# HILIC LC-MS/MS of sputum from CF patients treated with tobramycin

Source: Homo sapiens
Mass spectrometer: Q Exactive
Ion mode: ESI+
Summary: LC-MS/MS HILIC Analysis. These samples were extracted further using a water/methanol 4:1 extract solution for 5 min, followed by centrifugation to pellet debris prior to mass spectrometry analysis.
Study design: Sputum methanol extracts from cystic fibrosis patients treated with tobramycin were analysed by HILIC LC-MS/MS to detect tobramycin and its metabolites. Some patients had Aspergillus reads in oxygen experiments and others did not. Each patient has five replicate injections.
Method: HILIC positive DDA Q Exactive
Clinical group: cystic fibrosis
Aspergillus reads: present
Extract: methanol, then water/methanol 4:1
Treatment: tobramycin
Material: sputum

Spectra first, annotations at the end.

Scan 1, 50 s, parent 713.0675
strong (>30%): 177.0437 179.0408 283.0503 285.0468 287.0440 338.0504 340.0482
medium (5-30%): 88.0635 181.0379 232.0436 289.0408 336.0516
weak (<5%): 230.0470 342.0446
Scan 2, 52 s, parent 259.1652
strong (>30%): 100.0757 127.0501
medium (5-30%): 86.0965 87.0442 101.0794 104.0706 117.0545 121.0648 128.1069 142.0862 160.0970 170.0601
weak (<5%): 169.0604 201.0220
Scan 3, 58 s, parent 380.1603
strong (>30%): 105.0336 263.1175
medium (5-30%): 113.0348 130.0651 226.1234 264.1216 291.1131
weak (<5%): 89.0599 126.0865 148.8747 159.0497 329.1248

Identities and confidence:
1 (713.0675): Not annotated.
2 (259.1652): Ion C12H23N2O4+, likely [M+H]+ of C12H22N2O4; structure open. (p = 0.90).
Peak assignments: 160.0970 = C7H14NO3+ (C5H9NO lost); 142.0862 = C7H12NO2+; 128.1069 = C7H14NO+; 127.0501 = C5H7N2O2+; 121.0648 = C8H9O+; 117.0545 = C5H9O3+; 104.0706 = C4H10NO2+; 100.0757 = C5H10NO+; 87.0442 = C4H7O2+; 86.0965 = C5H12N+
3 (380.1603): Level 4: C21H21N3O4 | [M+H]+.
Peak assignments: 291.1131 = C18H15N2O2+ (C3H7NO2 lost); 263.1175 = C17H15N2O+; 226.1234 = C15H16NO+; 130.0651 = C9H8N+; 113.0348 = C4H5N2O2+; 105.0336 = C7H5O+
